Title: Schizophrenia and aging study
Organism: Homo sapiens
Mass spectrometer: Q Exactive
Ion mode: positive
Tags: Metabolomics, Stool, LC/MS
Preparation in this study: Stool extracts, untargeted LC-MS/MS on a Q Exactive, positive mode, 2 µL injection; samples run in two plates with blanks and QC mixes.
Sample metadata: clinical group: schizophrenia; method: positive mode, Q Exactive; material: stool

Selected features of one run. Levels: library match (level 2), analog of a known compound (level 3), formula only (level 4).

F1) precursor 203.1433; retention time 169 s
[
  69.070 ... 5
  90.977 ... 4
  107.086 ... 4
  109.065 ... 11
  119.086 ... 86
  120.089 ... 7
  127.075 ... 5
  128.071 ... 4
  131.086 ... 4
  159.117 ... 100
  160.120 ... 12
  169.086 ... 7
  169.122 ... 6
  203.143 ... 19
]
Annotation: Ion formula C14H19O+; adduct and structure open.
Annotated peaks: 69.070 C5H9+ (C9H10O lost) | 107.086 C8H11+ (C6H8O lost) | 109.065 C7H9O+ (C7H10 lost) | 119.086 C9H11+ (C5H8O lost) | 131.086 C10H11+ (C4H8O lost) | 159.117 C12H15+ (C2H4O lost) | 203.143 precursor

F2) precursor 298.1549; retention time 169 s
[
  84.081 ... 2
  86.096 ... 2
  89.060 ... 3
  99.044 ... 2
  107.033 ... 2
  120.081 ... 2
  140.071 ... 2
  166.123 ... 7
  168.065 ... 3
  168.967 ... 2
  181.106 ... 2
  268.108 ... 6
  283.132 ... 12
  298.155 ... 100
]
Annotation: Ion C17H20N3O2+, likely [M+H]+ of C17H19N3O2; structure open.
Annotated peaks: 84.081 C5H10N+ | 86.096 C5H12N+ | 99.044 C5H7O2+ (C12H13N3 lost) | 120.081 C8H10N+ (C9H10N2O2 lost) | 140.071 C7H10NO2+ (C10H10N2 lost) | 166.123 C10H16NO+ (C7H4N2O lost) | 268.108 C15H14N3O2+ (C2H6 lost) | 283.132 C16H17N3O2+• | 298.155 precursor

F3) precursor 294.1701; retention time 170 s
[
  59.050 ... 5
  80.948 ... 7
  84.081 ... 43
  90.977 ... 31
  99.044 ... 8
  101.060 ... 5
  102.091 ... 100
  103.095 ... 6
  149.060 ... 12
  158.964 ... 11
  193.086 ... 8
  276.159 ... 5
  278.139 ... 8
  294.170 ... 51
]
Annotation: Ion formula C16H24NO4+; adduct and structure open.
Annotated peaks: 59.050 C3H7O+ | 84.081 C5H10N+ | 99.044 C5H7O2+ (C11H17NO2 lost) | 101.060 C5H9O2+ (C11H15NO2 lost) | 102.091 C5H12NO+ (C11H12O3 lost) | 149.060 C9H9O2+ (C7H15NO2 lost) | 193.086 C11H13O3+ (C5H11NO lost) | 276.159 C16H22NO3+ (H2O lost) | 278.139 C15H20NO4+ (CH4 lost) | 294.170 precursor

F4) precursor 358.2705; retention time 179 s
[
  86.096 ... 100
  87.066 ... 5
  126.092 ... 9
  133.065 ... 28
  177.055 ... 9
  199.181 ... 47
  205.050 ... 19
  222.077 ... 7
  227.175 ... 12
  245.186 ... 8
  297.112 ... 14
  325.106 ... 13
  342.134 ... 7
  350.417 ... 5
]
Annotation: Ion C18H36N3O4+, likely [M+H]+ of C18H35N3O4; structure open.
Annotated peaks: 86.096 C5H12N+ | 126.092 C7H12NO+ | 133.065 C9H9O+ | 177.055 C10H9O3+ (C8H27N3O lost) | 199.181 C11H23N2O+ (C7H13NO3 lost) | 227.175 C12H23N2O2+ (C6H13NO2 lost) | 245.186 C12H25N2O3+ (C6H11NO lost)

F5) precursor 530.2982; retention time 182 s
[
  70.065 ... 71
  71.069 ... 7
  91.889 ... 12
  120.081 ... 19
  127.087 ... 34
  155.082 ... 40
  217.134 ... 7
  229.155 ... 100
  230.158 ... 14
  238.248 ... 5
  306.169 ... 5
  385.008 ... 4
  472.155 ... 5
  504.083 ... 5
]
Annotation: Ion C27H40N5O6+, likely [M+H]+ of C27H39N5O6; structure open. Likely class: Polypeptides.
Annotated peaks: 70.065 C4H8N+ | 120.081 C8H10N+ | 127.087 C6H11N2O+ | 155.082 C7H11N2O2+ | 217.134 C13H17N2O+ | 229.155 C11H21N2O3+
Candidates for C27H39N5O6 [M+H]+, with the chance of each: CCC(C)C(NC(=O)C1CCCN1C(=O)C(Cc1ccccc1)NC(=O)C1CCCN1C(=O)CN)C(=O)O, p=49% | CC(C)CC(NC(=O)C1CCCN1C(=O)C(Cc1ccccc1)NC(=O)C1CCCN1C(=O)CN)C(=O)O, p=21% | not listed, p=30%

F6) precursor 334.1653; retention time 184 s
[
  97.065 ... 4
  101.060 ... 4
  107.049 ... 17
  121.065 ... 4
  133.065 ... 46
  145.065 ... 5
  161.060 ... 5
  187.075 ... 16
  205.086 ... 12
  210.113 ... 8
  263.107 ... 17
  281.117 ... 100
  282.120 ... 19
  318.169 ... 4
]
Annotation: Ion C18H24NO5+, likely [M+NH4]+ of C18H20O5; structure open.
Annotated peaks: 107.049 C7H7O+ | 133.065 C9H9O+ | 145.065 C10H9O+ (C8H15NO4 lost) | 161.060 C10H9O2+ (C8H15NO3 lost) | 187.075 C12H11O2+ (C6H13NO3 lost) | 205.086 C12H13O3+ (C6H11NO2 lost) | 210.113 C11H16NO3+ (C7H8O2 lost) | 263.107 C18H15O2+ (H9NO3 lost) | 281.117 C18H17O3+ (2 H2O + NH3 lost)

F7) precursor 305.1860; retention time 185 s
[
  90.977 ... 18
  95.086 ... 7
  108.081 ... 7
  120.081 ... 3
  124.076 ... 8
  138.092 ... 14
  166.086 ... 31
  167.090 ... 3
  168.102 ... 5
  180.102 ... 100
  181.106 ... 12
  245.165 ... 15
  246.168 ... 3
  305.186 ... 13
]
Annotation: Ion formula C17H25N2O3+; adduct and structure open.
Annotated peaks: 95.086 C7H11+ | 108.081 C7H10N+ (C10H15NO3 lost) | 124.076 C7H10NO+ (C10H15NO2 lost) | 138.092 C8H12NO+ (C9H13NO2 lost) | 166.086 C9H12NO2+ (C8H13NO lost) | 168.102 C9H14NO2+ (C8H11NO lost) | 180.102 C10H14NO2+ (C7H11NO lost) | 245.165 C15H21N2O+ (C2H4O2 lost) | 305.186 precursor

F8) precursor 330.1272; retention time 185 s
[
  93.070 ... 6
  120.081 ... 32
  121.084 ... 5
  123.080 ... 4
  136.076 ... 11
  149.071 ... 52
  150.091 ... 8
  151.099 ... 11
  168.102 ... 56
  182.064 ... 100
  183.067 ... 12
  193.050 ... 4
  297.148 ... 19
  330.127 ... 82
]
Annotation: Level 2: Ufiprazole | C17H19N3O2S | [M+H]+ | COc1ccc2nc(SCc3ncc(C)c(OC)c3C)[nH]c2c1.
Annotated peaks: 120.081 C8H10N+ | 136.076 C8H10NO+ (C9H10N2OS lost) | 149.071 C8H9N2O+ (C9H11NOS lost) | 150.091 C9H12NO+ (C8H8N2OS lost) | 151.099 C9H13NO+• | 168.102 C9H14NO2+ (C8H6N2S lost) | 182.064 C9H12NOS+ (C8H8N2O lost) | 297.148 C17H19N3O2+• | 330.127 precursor

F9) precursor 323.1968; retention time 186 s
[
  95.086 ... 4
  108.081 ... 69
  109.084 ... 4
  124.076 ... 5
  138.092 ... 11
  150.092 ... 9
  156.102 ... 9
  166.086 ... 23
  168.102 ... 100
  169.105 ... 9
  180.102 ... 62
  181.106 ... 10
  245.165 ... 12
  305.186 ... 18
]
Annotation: Tentative composition C17H27N2O4+.
Annotated peaks: 95.086 C7H11+ | 108.081 C7H10N+ | 124.076 C7H10NO+ (C10H17NO3 lost) | 138.092 C8H12NO+ (C9H15NO3 lost) | 150.092 C9H12NO+ (C8H15NO3 lost) | 156.102 C8H14NO2+ (C9H13NO2 lost) | 166.086 C9H12NO2+ (C8H15NO2 lost) | 168.102 C9H14NO2+ (C8H13NO2 lost) | 180.102 C10H14NO2+ (C7H13NO2 lost) | 245.165 C15H21N2O+ (C2H6O3 lost) | 305.186 C17H25N2O3+ (H2O lost)

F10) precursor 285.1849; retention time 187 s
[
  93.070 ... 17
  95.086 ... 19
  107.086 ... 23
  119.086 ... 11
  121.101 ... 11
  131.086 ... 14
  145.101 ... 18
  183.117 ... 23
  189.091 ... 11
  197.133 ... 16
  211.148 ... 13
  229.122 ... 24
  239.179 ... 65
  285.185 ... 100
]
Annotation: Ion formula C19H25O2+; adduct and structure open.
Annotated peaks: 93.070 C7H9+ (C12H16O2 lost) | 95.086 C7H11+ (C12H14O2 lost) | 107.086 C8H11+ (C11H14O2 lost) | 119.086 C9H11+ (C10H14O2 lost) | 121.101 C9H13+ (C10H12O2 lost) | 131.086 C10H11+ (C9H14O2 lost) | 145.101 C11H13+ (C8H12O2 lost) | 183.117 C14H15+ (C5H10O2 lost) | 189.091 C12H13O2+ (C7H12 lost) | 197.133 C15H17+ (C4H8O2 lost) | 211.148 C16H19+ (C3H6O2 lost) | 229.122 C15H17O2+ (C4H8 lost) | 239.179 C18H23+ (CH2O2 lost) | 285.185 precursor

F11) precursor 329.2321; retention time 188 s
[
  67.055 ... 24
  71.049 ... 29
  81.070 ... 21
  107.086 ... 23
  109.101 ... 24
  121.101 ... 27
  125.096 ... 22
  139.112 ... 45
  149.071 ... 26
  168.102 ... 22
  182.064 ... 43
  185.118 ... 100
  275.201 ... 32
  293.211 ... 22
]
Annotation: Ion formula C18H33O5+; adduct and structure open.
Annotated peaks: 67.055 C5H7+ | 71.049 C4H7O+ | 81.070 C6H9+ | 107.086 C8H11+ | 109.101 C8H13+ | 121.101 C9H13+ | 125.096 C8H13O+ | 139.112 C9H15O+ (C9H18O4 lost) | 185.118 C10H17O3+ (C8H16O2 lost) | 275.201 C18H27O2+ (3 H2O lost) | 293.211 C18H29O3+ (2 H2O lost)

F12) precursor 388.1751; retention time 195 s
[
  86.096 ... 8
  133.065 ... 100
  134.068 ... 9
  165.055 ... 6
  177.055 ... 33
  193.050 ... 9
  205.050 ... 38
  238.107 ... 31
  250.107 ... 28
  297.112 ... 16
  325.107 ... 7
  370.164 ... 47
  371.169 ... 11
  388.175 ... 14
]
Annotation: Tentative composition C21H26NO6+.
Annotated peaks: 86.096 C5H12N+ | 133.065 C9H9O+ | 165.055 C9H9O3+ | 177.055 C10H9O3+ | 193.050 C10H9O4+ (C11H17NO2 lost) | 205.050 C11H9O4+ (C10H17NO2 lost) | 238.107 C12H16NO4+ (C9H10O2 lost) | 250.107 C13H16NO4+ (C8H10O2 lost) | 297.112 C18H17O4+ (C3H9NO2 lost) | 325.107 C19H17O5+ (C2H9NO lost) | 370.164 C21H24NO5+ (H2O lost) | 388.175 precursor
